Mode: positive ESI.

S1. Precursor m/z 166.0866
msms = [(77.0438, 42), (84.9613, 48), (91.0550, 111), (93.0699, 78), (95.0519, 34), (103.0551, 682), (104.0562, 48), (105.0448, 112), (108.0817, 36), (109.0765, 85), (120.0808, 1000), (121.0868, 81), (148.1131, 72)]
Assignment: Level 2: Phenylalanine | C9H11NO2 | [M+H]+ | NC(Cc1ccccc1)C(=O)O. Class: Organic acids and derivatives / Carboxylic acids and derivatives. Eluted at 32 s.
Peak assignments: 91.0550 = C7H7+ benzyl/tropylium; 93.0699 = C7H9+ from *Cc1ccccc1; 103.0551 = C8H7+; 120.0808 = C8H10N+ phenylalanine immonium

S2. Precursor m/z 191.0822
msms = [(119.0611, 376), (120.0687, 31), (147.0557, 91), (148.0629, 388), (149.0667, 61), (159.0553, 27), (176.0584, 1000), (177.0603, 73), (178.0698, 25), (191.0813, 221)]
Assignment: C10H11N2O2+; most likely C10H10N2O2 as [M+H]+. No structure assigned. Eluted at 47 s.
Peak assignments: 119.0611 = C7H7N2+; 147.0557 = C8H7N2O+; 148.0629 = C8H8N2O+•; 176.0584 = C9H8N2O2+•; 191.0813 = C10H11N2O2+ (precursor)

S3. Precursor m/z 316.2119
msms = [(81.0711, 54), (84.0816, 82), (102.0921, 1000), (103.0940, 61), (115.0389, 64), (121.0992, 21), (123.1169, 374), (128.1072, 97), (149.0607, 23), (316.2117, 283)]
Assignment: C16H30NO5+; most likely C16H29NO5 as [M+H]+. No structure assigned. Class: Fatty Acyls. Eluted at 142 s.
Structure candidates for C16H29NO5 [M+H]+, most likely first: COC(=O)CCC(=O)OCCN1C(C)(C)CC(O)CC1(C)C: 0.11; CC1(C)CC(OC(=O)CCCC(=O)O)CC(C)(C)N1CCO (in silico): 0.03; COC(=O)CCC(=O)OC1CC(C)(C)N(CCO)C(C)(C)C1 (in silico): 0.03; something else: 0.83
Peak assignments: 81.0711 = C6H9+; 84.0816 = C5H10N+; 102.0921 = C5H12NO+; 115.0389 = C5H7O3+; 123.1169 = C9H15+; 128.1072 = C7H14NO+; 316.2117 = C16H30NO5+ (precursor)

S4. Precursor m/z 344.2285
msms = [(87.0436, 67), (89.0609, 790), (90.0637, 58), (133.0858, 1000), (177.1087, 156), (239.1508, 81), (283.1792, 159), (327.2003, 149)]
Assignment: C14H30O8, seen as [M+NH4]+; assigned to heptaethylene glycol, OCCOCCOCCOCCOCCOCCOCCO. Class: Organooxygen compounds. Eluted at 156 s.
Structure candidates for C14H30O8 [M+NH4]+, most likely first: heptaethylene glycol, OCCOCCOCCOCCOCCOCCOCCO: 0.96; something else: 0.04
Peak assignments: 87.0436 = C4H7O2+; 89.0609 = C4H9O2+ from *CCOCCO; 133.0858 = C6H13O3+ from *CCOCCOCCO; 239.1508 = C10H23O6+ from *OCCOCCOCCOCCOCCO

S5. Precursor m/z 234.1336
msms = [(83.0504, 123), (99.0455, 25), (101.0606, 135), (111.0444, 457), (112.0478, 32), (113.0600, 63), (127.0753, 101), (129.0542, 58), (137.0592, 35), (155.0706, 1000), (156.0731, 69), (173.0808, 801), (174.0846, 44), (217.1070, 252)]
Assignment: Composition C10H20NO5+; not identified further. Eluted at 182 s.
Peak assignments: 83.0504 = C5H7O+; 101.0606 = C5H9O2+; 111.0444 = C6H7O2+; 113.0600 = C6H9O2+; 127.0753 = C7H11O2+; 129.0542 = C6H9O3+; 155.0706 = C8H11O3+; 173.0808 = C8H13O4+; 217.1070 = C10H17O5+

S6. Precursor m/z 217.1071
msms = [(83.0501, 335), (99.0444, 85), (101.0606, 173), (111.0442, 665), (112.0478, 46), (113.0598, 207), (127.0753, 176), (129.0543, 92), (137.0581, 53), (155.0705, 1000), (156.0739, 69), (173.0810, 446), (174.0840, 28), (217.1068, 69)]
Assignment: Composition C10H17O5+; not identified further. Possibly an in-source product of S5. Eluted at 182 s.
Peak assignments: 83.0501 = C5H7O+; 99.0444 = C5H7O2+; 101.0606 = C5H9O2+; 111.0442 = C6H7O2+; 113.0598 = C6H9O2+; 127.0753 = C7H11O2+; 129.0543 = C6H9O3+; 155.0705 = C8H11O3+; 173.0810 = C8H13O4+; 217.1068 = C10H17O5+ (precursor)

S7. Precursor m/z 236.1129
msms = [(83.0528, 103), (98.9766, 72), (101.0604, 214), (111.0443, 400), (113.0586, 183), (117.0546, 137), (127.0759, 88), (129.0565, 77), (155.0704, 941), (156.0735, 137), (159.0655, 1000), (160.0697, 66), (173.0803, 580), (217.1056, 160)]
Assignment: Composition C9H18NO6+; not identified further. Eluted at 198 s.
Peak assignments: 101.0604 = C5H9O2+; 111.0443 = C6H7O2+; 117.0546 = C5H9O3+; 127.0759 = C7H11O2+; 155.0704 = C8H11O3+; 159.0655 = C7H11O4+

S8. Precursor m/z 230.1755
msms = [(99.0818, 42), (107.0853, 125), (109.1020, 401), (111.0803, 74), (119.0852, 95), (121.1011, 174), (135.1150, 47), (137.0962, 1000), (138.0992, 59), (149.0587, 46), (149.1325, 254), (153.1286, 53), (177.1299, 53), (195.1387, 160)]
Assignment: C12H24NO3+; most likely C12H20O3 as [M+NH4]+. No structure assigned. Eluted at 253 s.
Peak assignments: 99.0818 = C6H11O+; 107.0853 = C8H11+; 109.1020 = C8H13+; 111.0803 = C7H11O+; 119.0852 = C9H11+; 121.1011 = C9H13+; 137.0962 = C9H13O+; 149.1325 = C11H17+; 153.1286 = C10H17O+; 195.1387 = C12H19O2+

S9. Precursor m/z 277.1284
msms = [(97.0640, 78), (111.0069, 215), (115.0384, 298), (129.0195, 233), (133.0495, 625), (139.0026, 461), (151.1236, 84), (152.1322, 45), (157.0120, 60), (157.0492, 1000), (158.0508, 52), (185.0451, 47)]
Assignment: C12H20O7, seen as [M+H]+. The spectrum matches Triethyl citrate, CCOC(=O)CC(O)(CC(=O)OCC)C(=O)OCC (MSI level 2). Class: Organic acids and derivatives > Carboxylic acids and derivatives. Eluted at 258 s.
Peak assignments: 129.0195 = C5H5O4+; 133.0495 = C5H9O4+; 157.0492 = C7H9O4+

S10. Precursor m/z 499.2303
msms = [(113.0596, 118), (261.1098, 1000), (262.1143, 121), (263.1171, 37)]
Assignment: Composition C26H36NaO8+; not identified further. Eluted at 268 s.
Peak assignments: 113.0596 = C6H9O2+; 261.1098 = C13H18NaO4+

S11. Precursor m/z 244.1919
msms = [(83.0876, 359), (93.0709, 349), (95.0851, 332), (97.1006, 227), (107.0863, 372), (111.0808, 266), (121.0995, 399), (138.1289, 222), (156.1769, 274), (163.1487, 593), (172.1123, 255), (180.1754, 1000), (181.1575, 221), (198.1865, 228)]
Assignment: C13H26NO3+; most likely C13H25NO3 as [M+H]+. No structure assigned. Class: Fatty Acyls. Eluted at 274 s.
Structure candidates for C13H25NO3 [M+H]+, most likely first: 13-amino-13-oxotridecanoic acid, NC(=O)CCCCCCCCCCCC(=O)O (in silico): 0.14; something else: 0.86
Peak assignments: 93.0709 = C7H9+; 95.0851 = C7H11+; 97.1006 = C7H13+; 107.0863 = C8H11+; 111.0808 = C7H11O+; 138.1289 = C9H16N+; 163.1487 = C12H19+; 180.1754 = C12H22N+; 198.1865 = C12H24NO+

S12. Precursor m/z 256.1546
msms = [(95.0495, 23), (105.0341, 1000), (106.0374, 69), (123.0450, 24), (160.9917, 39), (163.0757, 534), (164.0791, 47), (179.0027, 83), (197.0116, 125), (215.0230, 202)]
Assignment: C13H22NO4+; most likely C13H18O4 as [M+NH4]+. No structure assigned. Class: Benzene and substituted derivatives. Eluted at 278 s.
Structure candidates for C13H18O4 [M+NH4]+, most likely first: 1-(2-hydroxypropoxy)propan-2-yl benzoate, CC(O)COCC(C)OC(=O)c1ccccc1: 0.28; 1-(1-hydroxypropan-2-yloxy)propan-2-yl benzoate, CC(CO)OCC(C)OC(=O)c1ccccc1: 0.09; 2-(2-hydroxypropoxy)propyl benzoate, CC(O)COC(C)COC(=O)c1ccccc1: 0.07; 2-(1-hydroxypropan-2-yloxy)propyl benzoate, CC(CO)OC(C)COC(=O)c1ccccc1: 0.03; something else: 0.53
Peak assignments: 105.0341 = C7H5O+; 163.0757 = C10H11O2+

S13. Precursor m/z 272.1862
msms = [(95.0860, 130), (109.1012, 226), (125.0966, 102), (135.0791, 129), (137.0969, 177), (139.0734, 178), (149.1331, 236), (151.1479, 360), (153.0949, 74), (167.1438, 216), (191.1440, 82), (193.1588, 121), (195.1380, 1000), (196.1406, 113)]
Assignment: C14H26NO4+; most likely C14H22O4 as [M+NH4]+. No structure assigned. Eluted at 302 s.
Peak assignments: 95.0860 = C7H11+; 109.1012 = C8H13+; 125.0966 = C8H13O+; 137.0969 = C9H13O+; 149.1331 = C11H17+; 151.1479 = C11H19+; 167.1438 = C11H19O+; 191.1440 = C13H19O+; 193.1588 = C13H21O+; 195.1380 = C12H19O2+

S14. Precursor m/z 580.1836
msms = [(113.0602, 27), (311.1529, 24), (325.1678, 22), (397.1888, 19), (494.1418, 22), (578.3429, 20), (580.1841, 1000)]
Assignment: Not annotated. Eluted at 337 s.

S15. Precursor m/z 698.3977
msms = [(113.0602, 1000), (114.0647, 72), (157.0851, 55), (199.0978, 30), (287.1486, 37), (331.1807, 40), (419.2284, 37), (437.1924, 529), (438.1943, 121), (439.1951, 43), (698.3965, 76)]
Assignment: Unknown. Eluted at 347 s.

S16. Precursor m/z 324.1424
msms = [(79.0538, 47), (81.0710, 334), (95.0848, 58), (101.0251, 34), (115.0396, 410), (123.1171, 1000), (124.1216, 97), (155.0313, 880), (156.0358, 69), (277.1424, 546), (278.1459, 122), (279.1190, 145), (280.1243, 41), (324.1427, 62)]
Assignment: C14H23NNaO6+; most likely C14H23NO6 as [M+Na]+. No structure assigned. Class: Fatty Acyls. Eluted at 349 s.
Peak assignments: 79.0538 = C6H7+; 81.0710 = C6H9+; 115.0396 = C5H7O3+; 123.1171 = C9H15+; 155.0313 = C5H8NaO4+; 324.1427 = C14H23NNaO6+ (precursor)

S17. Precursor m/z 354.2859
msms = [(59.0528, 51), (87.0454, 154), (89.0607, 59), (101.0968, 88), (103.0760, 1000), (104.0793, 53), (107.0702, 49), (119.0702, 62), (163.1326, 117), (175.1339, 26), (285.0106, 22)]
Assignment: C17H40NO6+; most likely C17H36O6 as [M+NH4]+. No structure assigned. Class: Organooxygen compounds. Eluted at 360 s.
Structure candidates for C17H36O6 [M+NH4]+, most likely first: CCCCOCCOCCOCOCCOCCOCCCC: 0.42; something else: 0.58
Peak assignments: 87.0454 = C4H7O2+; 89.0607 = C4H9O2+; 101.0968 = C6H13O+; 103.0760 = C5H11O2+; 107.0702 = C4H11O3+; 119.0702 = C5H11O3+; 163.1326 = C8H19O3+

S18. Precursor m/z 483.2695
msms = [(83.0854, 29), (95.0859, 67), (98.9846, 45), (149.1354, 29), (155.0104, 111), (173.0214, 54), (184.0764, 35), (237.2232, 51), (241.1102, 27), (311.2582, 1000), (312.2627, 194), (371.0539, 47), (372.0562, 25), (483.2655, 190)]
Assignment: C22H44O9P+; most likely C22H43O9P as [M+H]+. No structure assigned. Class: Glycerophospholipids. Eluted at 372 s.
Peak assignments: 95.0859 = C7H11+; 98.9846 = H4O4P+; 155.0104 = C3H8O5P+; 173.0214 = C3H10O6P+; 237.2232 = C16H29O+; 311.2582 = C19H35O3+

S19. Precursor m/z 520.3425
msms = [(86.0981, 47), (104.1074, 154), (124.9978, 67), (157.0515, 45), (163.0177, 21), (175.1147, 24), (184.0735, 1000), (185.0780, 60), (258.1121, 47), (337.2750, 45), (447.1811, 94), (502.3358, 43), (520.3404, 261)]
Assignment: Level 3: LPC 18:2 | C26H50NO7P | [M+H]+. The chain is known only by its carbons and double bonds. Eluted at 378 s.
Peak assignments: 104.1074 = C5H14NO+; 184.0735 = C5H15NO4P+; 337.2750 = C21H37O3+; 520.3404 = C26H51NO7P+ (precursor)

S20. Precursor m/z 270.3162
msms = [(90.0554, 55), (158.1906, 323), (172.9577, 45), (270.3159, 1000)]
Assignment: Composition C18H40N+; not identified further. Class: Organonitrogen compounds. Possibly formed in the source. Eluted at 382 s.
Peak assignments: 158.1906 = C10H24N+; 270.3159 = C18H40N+ (precursor)

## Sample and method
Organism: Leptospira
Acquired on: maXis
Medium: medium with vitamin B12
Strain: Manilae
Method: C18 LC-MS/MS positive mode, maXis
Dataset: Leptospira-media-test
MassIVE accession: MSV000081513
